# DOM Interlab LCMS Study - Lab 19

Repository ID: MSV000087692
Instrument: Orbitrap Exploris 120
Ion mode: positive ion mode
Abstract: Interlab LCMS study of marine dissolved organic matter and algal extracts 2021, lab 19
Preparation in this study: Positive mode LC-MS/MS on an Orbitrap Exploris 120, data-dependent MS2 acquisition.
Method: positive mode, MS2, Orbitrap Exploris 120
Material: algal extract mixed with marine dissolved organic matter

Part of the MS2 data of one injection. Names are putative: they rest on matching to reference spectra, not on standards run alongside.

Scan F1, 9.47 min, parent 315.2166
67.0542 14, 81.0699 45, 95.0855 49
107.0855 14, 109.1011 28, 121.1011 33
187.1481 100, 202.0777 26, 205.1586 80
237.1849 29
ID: Likely formula C17H30O5 ([M+H]+, ion C17H31O5+).
Annotated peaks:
  67.0542: C5H7+
  81.0699: C6H9+
  95.0855: C7H11+
  107.0855: C8H11+
  109.1011: C8H13+
  187.1481: C14H19+
  205.1586: C14H21O+
  237.1849: C15H25O2+

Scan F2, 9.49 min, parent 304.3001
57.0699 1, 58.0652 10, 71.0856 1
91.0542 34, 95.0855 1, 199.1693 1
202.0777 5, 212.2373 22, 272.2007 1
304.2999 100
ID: [M]+ of C21H38N: Benzododecinium, CCCCCCCCCCCC[N+](C)(C)Cc1ccccc1, or an isomer much like it. Class: Benzene and substituted derivatives.
Annotated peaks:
  58.0652: C3H8N+
  91.0542: C7H7+
  212.2373: C14H30N+
  304.2999: C21H38N+ (precursor)
Possible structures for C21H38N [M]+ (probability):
  Benzododecinium, CCCCCCCCCCCC[N+](C)(C)Cc1ccccc1 (0.93)
  something else (0.07)

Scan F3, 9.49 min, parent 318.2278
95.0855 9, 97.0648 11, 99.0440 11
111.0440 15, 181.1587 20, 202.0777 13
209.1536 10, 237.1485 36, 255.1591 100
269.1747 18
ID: Likely formula C16H28O5 ([M+NH4]+, ion C16H32NO5+).
Annotated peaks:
  95.0855: C7H11+
  97.0648: C6H9O+
  99.0440: C5H7O2+
  111.0440: C6H7O2+
  181.1587: C12H21O+
  209.1536: C13H21O2+
  237.1485: C14H21O3+
  255.1591: C14H23O4+
  269.1747: C15H25O4+

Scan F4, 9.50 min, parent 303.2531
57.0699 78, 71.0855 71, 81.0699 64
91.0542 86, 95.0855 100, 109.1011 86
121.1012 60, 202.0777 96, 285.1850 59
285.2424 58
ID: Likely formula C17H34O4 ([M+H]+, ion C17H35O4+).
Annotated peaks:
  57.0699: C4H9+
  71.0855: C5H11+
  81.0699: C6H9+
  91.0542: C7H7+
  95.0855: C7H11+
  109.1011: C8H13+
  285.2424: C17H33O3+

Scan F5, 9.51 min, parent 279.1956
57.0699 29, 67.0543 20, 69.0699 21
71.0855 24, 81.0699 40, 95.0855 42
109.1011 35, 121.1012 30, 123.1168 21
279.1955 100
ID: Ion formula C17H27O3+; adduct and structure open.
Annotated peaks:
  57.0699: C4H9+
  67.0543: C5H7+
  69.0699: C5H9+
  71.0855: C5H11+
  81.0699: C6H9+
  95.0855: C7H11+
  109.1011: C8H13+
  279.1955: C17H27O3+ (precursor)

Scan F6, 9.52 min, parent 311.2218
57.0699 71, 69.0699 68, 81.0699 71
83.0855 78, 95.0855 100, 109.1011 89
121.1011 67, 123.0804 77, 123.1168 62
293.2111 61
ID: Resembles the [M+H]+ spectrum of FA 18:2;O (m/z 297.2424); the precursor differs by +O -H2. (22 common, 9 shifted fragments) Ion C18H31O4+, neutral C18H30O4. The scaffold is a hypothesis.
Annotated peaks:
  57.0699: C4H9+
  69.0699: C5H9+
  81.0699: C6H9+
  83.0855: C6H11+
  95.0855: C7H11+
  109.1011: C8H13+
  293.2111: C18H29O3+

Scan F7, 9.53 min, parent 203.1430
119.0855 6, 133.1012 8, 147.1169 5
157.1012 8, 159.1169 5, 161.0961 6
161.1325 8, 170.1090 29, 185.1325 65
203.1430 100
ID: Ion formula C14H19O+; adduct and structure open.
Annotated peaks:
  119.0855: C9H11+
  133.1012: C10H13+
  147.1169: C11H15+
  157.1012: C12H13+
  159.1169: C12H15+
  161.0961: C11H13O+
  161.1325: C12H17+
  170.1090: C13H14+•
  185.1325: C14H17+
  203.1430: C14H19O+ (precursor)

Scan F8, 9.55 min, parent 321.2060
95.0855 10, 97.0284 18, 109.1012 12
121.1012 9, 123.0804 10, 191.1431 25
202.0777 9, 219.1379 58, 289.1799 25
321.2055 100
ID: Likely formula C19H28O4 ([M+H]+, ion C19H29O4+).
Annotated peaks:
  95.0855: C7H11+
  97.0284: C5H5O2+
  109.1012: C8H13+
  191.1431: C13H19O+
  219.1379: C14H19O2+
  289.1799: C18H25O3+
  321.2055: C19H29O4+ (precursor)

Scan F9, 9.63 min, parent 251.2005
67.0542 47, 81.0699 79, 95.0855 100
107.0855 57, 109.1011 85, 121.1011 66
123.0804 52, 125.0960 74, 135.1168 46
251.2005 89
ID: Ion formula C16H27O2+; adduct and structure open.
Annotated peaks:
  67.0542: C5H7+
  81.0699: C6H9+
  95.0855: C7H11+
  107.0855: C8H11+
  109.1011: C8H13+
  125.0960: C8H13O+
  135.1168: C10H15+
  251.2005: C16H27O2+ (precursor)

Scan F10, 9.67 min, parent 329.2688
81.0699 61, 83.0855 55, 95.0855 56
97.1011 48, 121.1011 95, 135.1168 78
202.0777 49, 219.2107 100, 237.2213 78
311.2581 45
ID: Ion formula C19H37O4+; adduct and structure open. Class: Glycerolipids.
Annotated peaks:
  81.0699: C6H9+
  83.0855: C6H11+
  95.0855: C7H11+
  97.1011: C7H13+
  135.1168: C10H15+
  219.2107: C16H27+
  237.2213: C16H29O+
  311.2581: C19H35O3+

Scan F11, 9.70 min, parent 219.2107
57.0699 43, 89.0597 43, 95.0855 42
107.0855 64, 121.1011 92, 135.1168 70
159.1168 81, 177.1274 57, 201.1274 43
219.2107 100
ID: Ion formula C16H27+; adduct and structure open. Possibly formed in the source.
Annotated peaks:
  57.0699: C4H9+
  95.0855: C7H11+
  107.0855: C8H11+
  135.1168: C10H15+
  219.2107: C16H27+ (precursor)

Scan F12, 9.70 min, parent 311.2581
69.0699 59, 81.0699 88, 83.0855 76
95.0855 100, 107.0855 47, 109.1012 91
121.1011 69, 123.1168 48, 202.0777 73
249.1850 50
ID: Ion formula C19H35O3+; adduct and structure open. May be an in-source fragment of F10.
Annotated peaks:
  69.0699: C5H9+
  81.0699: C6H9+
  83.0855: C6H11+
  95.0855: C7H11+
  107.0855: C8H11+
  109.1012: C8H13+
  249.1850: C16H25O2+

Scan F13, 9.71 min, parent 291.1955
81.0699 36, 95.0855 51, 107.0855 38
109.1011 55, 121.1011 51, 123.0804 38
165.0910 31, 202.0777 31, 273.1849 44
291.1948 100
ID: Likely formula C18H26O3 ([M+H]+, ion C18H27O3+).
Annotated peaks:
  81.0699: C6H9+
  95.0855: C7H11+
  107.0855: C8H11+
  109.1011: C8H13+
  165.0910: C10H13O2+
  273.1849: C18H25O2+
  291.1948: C18H27O3+ (precursor)
Possible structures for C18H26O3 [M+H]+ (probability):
  15,16-bisnor-13-oxo-8(17),11Elabdadien-19-oic acid, C=C1CCC2C(C)(C(=O)O)CCCC2(C)C1C=CC(C)=O (0.13)
  something else (0.87)

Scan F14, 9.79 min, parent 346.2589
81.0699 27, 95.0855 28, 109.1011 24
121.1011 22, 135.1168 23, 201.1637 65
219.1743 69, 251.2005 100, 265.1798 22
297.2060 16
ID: Ion formula C18H36NO5+; adduct and structure open.
Annotated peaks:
  81.0699: C6H9+
  95.0855: C7H11+
  109.1011: C8H13+
  135.1168: C10H15+
  201.1637: C15H21+
  219.1743: C15H23O+
  251.2005: C16H27O2+
  265.1798: C16H25O3+
  297.2060: C17H29O4+

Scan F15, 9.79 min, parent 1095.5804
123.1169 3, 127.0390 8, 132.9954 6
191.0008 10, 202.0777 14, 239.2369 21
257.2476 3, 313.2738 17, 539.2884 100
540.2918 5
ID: No confident match or formula.

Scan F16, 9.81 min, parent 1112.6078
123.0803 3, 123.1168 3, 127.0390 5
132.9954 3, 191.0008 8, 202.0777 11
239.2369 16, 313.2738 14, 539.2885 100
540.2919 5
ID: Unknown.

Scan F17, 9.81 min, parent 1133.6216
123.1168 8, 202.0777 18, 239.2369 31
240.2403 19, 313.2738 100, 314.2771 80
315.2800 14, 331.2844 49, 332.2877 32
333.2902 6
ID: Not annotated.

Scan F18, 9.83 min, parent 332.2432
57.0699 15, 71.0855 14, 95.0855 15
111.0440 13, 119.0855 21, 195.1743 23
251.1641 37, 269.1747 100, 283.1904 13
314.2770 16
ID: Likely formula C17H30O5 ([M+NH4]+, ion C17H34NO5+).
Annotated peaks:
  57.0699: C4H9+
  71.0855: C5H11+
  95.0855: C7H11+
  111.0440: C6H7O2+
  119.0855: C9H11+
  195.1743: C13H23O+
  251.1641: C15H23O3+
  269.1747: C15H25O4+
  283.1904: C16H27O4+

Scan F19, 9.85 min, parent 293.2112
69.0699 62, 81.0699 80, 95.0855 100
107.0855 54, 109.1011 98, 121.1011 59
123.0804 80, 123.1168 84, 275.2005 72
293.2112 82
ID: Best ion formula, uncertain: C18H29O3+.
Annotated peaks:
  69.0699: C5H9+
  81.0699: C6H9+
  95.0855: C7H11+
  107.0855: C8H11+
  109.1011: C8H13+
  275.2005: C18H27O2+
  293.2112: C18H29O3+ (precursor)

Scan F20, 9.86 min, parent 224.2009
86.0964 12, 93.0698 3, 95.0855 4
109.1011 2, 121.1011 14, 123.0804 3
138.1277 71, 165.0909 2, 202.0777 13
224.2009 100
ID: Likely formula C14H25NO ([M+H]+, ion C14H26NO+).
Annotated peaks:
  86.0964: C5H12N+
  93.0698: C7H9+
  95.0855: C7H11+
  138.1277: C9H16N+
  224.2009: C14H26NO+ (precursor)

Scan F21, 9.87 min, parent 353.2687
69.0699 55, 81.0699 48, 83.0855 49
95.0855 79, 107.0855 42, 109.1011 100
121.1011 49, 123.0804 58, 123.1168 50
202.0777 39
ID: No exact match. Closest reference: FA 18:2;O ([M+H]+ 297.2424), shifted by +56.0262 (+C3H4O). (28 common, 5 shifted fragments) Ion C21H37O4+, neutral C21H36O4. The link is tentative.
Annotated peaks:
  69.0699: C5H9+
  81.0699: C6H9+
  83.0855: C6H11+
  95.0855: C7H11+
  107.0855: C8H11+
  109.1011: C8H13+

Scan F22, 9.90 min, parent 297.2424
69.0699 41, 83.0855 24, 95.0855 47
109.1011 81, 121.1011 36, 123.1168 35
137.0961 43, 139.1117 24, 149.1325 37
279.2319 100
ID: Ion formula C18H33O3+; adduct and structure open.
Annotated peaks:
  69.0699: C5H9+
  83.0855: C6H11+
  95.0855: C7H11+
  109.1011: C8H13+
  139.1117: C9H15O+
  149.1325: C11H17+
  279.2319: C18H31O2+

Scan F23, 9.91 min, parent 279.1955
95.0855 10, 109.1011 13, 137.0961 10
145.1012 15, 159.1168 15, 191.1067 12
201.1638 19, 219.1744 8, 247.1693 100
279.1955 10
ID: Ion formula C17H27O3+; adduct and structure open.
Annotated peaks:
  95.0855: C7H11+
  109.1011: C8H13+
  145.1012: C11H13+
  159.1168: C12H15+
  191.1067: C12H15O2+
  201.1638: C15H21+
  219.1744: C15H23O+
  247.1693: C16H23O2+
  279.1955: C17H27O3+ (precursor)

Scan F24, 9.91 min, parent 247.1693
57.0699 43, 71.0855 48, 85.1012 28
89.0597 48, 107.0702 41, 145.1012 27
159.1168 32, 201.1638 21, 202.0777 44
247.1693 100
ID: Ion formula C16H23O2+; adduct and structure open.
Annotated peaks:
  57.0699: C4H9+
  71.0855: C5H11+
  85.1012: C6H13+
  145.1012: C11H13+
  159.1168: C12H15+
  201.1638: C15H21+
  247.1693: C16H23O2+ (precursor)

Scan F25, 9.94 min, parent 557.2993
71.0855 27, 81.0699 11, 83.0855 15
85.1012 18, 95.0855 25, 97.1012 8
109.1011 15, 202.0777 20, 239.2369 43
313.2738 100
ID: Ion formula C25H49O11S+; adduct and structure open. Class: Glycerolipids.
Annotated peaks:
  71.0855: C5H11+
  81.0699: C6H9+
  83.0855: C6H11+
  85.1012: C6H13+
  95.0855: C7H11+
  97.1012: C7H13+
  109.1011: C8H13+
  239.2369: C16H31O+
  313.2738: C19H37O3+

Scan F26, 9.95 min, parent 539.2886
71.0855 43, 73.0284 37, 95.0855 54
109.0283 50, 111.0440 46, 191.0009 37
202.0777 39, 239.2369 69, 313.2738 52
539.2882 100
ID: Ion formula C25H47O10S+; adduct and structure open. This ion alone may not settle the call.
Annotated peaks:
  71.0855: C5H11+
  73.0284: C3H5O2+
  95.0855: C7H11+
  109.0283: C6H5O2+
  111.0440: C6H7O2+
  191.0009: C6H7O5S+
  239.2369: C16H31O+
  313.2738: C19H37O3+
  539.2882: C25H47O10S+ (precursor)

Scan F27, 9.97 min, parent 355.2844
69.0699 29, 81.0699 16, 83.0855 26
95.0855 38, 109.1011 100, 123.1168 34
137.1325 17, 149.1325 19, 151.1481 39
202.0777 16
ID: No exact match. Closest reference: MG 16:1 ([M+H-H2O]+ 311.2581), shifted by +44.0262 (+C2H4O). 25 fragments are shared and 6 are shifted. That gives C21H39O4+. The link is tentative.
Annotated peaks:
  69.0699: C5H9+
  81.0699: C6H9+
  83.0855: C6H11+
  95.0855: C7H11+
  109.1011: C8H13+
  137.1325: C10H17+
  149.1325: C11H17+
  151.1481: C11H19+

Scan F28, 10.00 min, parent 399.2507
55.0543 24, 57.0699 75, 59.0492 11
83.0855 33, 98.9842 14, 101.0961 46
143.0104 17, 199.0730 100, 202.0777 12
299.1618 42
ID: Best structure, with high confidence: Tri(butoxyethyl)phosphate, CCCCOCCOP(=O)(OCCOCCCC)OCCOCCCC (C18H39O7P, [M+H]+). Class: Organic phosphoric acids and derivatives.
Annotated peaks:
  55.0543: C4H7+
  57.0699: C4H9+
  59.0492: C3H7O+
  83.0855: C6H11+
  98.9842: H4O4P+
  101.0961: C6H13O+
  143.0104: C2H8O5P+
  199.0730: C6H16O5P+
  299.1618: C12H28O6P+
Possible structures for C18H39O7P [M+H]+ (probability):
  Tri(butoxyethyl)phosphate, CCCCOCCOP(=O)(OCCOCCCC)OCCOCCCC (0.97)
  something else (0.03)

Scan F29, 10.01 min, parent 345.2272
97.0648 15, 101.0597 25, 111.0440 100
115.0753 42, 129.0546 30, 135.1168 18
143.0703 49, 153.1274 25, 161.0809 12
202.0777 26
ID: Likely formula C18H32O6 ([M+H]+, ion C18H33O6+). Class: Fatty Acyls.
Annotated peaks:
  97.0648: C6H9O+
  101.0597: C5H9O2+
  111.0440: C6H7O2+
  115.0753: C6H11O2+
  129.0546: C6H9O3+
  135.1168: C10H15+
  143.0703: C7H11O3+
  153.1274: C10H17O+
  161.0809: C7H13O4+

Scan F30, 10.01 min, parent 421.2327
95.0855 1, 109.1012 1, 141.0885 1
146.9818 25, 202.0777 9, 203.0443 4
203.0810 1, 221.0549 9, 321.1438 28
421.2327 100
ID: Likely formula C18H39O7P ([M+Na]+, ion C18H39NaO7P+). Class: Organic phosphoric acids and derivatives.
Annotated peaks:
  95.0855: C7H11+
  109.1012: C8H13+
  141.0885: C6H14NaO2+
  146.9818: C2H5NaO4P+
  203.0443: C6H13NaO4P+
  221.0549: C6H15NaO5P+
  321.1438: C12H27NaO6P+
  421.2327: C18H39NaO7P+ (precursor)
Possible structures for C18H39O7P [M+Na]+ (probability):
  Tri(butoxyethyl)phosphate, CCCCOCCOP(=O)(OCCOCCCC)OCCOCCCC (0.17)
  something else (0.83)

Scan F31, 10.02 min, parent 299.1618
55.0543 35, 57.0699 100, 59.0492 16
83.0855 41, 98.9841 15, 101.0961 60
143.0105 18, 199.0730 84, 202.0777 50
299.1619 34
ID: [M+H]+ of C12H27O6P. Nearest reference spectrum Bis(2-butoxyethyl) hydrogen phosphate, CCCCOCCOP(=O)(O)OCCOCCCC; the fit is partial, so an isomer is as likely. Possibly an in-source product of F28.
Annotated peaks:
  55.0543: C4H7+
  57.0699: C4H9+
  59.0492: C3H7O+
  83.0855: C6H11+
  98.9841: H4O4P+
  101.0961: C6H13O+
  143.0105: C2H8O5P+
  199.0730: C6H16O5P+
  299.1619: C12H28O6P+ (precursor)

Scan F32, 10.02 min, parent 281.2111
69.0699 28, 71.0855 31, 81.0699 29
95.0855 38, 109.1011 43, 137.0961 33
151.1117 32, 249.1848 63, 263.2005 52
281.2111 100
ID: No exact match. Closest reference: FA 18:3;O ([M+H]+ 295.2268), shifted by -14.0157 (-CH2). 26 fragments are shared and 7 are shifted. That gives C17H28O3 ([M+H]+). Treat the relationship as a lead only.
Annotated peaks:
  69.0699: C5H9+
  71.0855: C5H11+
  81.0699: C6H9+
  95.0855: C7H11+
  109.1011: C8H13+
  151.1117: C10H15O+
  263.2005: C17H27O2+
  281.2111: C17H29O3+ (precursor)

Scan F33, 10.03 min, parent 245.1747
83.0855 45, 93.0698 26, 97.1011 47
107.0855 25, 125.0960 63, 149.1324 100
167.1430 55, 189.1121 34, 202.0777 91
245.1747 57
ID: Likely formula C13H24O4 ([M+H]+, ion C13H25O4+).
Annotated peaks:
  83.0855: C6H11+
  93.0698: C7H9+
  97.1011: C7H13+
  107.0855: C8H11+
  125.0960: C8H13O+
  149.1324: C11H17+
  167.1430: C11H19O+
  189.1121: C9H17O4+
  245.1747: C13H25O4+ (precursor)
Possible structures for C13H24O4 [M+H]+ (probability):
  12-methoxy-12-oxododecanoic acid, COC(=O)CCCCCCCCCCC(=O)O (0.08)
  Brassylic acid, O=C(O)CCCCCCCCCCCC(=O)O (0.03)
  something else (0.89)

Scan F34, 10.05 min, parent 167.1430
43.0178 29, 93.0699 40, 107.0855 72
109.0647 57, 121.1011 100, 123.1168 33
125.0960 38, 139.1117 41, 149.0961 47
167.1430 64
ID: Ion formula C11H19O+; adduct and structure open. Co-elutes with F33, which gives this ion as a fragment: possibly formed in the source.
Annotated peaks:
  43.0178: C2H3O+
  93.0699: C7H9+
  107.0855: C8H11+
  109.0647: C7H9O+
  125.0960: C8H13O+
  139.1117: C9H15O+
  167.1430: C11H19O+ (precursor)

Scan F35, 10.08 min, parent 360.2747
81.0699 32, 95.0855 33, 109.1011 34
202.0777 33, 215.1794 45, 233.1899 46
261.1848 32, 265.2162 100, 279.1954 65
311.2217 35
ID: Likely formula C19H34O5 ([M+NH4]+, ion C19H38NO5+).
Annotated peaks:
  81.0699: C6H9+
  95.0855: C7H11+
  109.1011: C8H13+
  215.1794: C16H23+
  233.1899: C16H25O+
  261.1848: C17H25O2+
  265.2162: C17H29O2+
  279.1954: C17H27O3+
  311.2217: C18H31O4+

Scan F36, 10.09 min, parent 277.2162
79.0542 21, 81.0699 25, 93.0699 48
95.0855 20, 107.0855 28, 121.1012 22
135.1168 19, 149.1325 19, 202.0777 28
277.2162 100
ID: Ion formula C18H29O2+; adduct and structure open.
Annotated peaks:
  79.0542: C6H7+
  81.0699: C6H9+
  93.0699: C7H9+
  95.0855: C7H11+
  107.0855: C8H11+
  135.1168: C10H15+
  149.1325: C11H17+
  277.2162: C18H29O2+ (precursor)

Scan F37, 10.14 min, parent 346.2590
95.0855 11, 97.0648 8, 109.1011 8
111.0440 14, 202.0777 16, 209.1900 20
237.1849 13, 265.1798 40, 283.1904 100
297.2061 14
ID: Likely formula C18H32O5 ([M+NH4]+, ion C18H36NO5+).
Annotated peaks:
  95.0855: C7H11+
  97.0648: C6H9O+
  109.1011: C8H13+
  111.0440: C6H7O2+
  209.1900: C14H25O+
  237.1849: C15H25O2+
  265.1798: C16H25O3+
  283.1904: C16H27O4+
  297.2061: C17H29O4+

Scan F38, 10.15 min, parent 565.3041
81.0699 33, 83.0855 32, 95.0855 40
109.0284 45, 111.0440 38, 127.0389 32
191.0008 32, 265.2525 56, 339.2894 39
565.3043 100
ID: Ion formula C27H49O10S+; adduct and structure open. This ion alone may not settle the call.
Annotated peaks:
  81.0699: C6H9+
  83.0855: C6H11+
  95.0855: C7H11+
  109.0284: C6H5O2+
  111.0440: C6H7O2+
  127.0389: C6H7O3+
  191.0008: C6H7O5S+
  265.2525: C18H33O+
  339.2894: C21H39O3+
  565.3043: C27H49O10S+ (precursor)
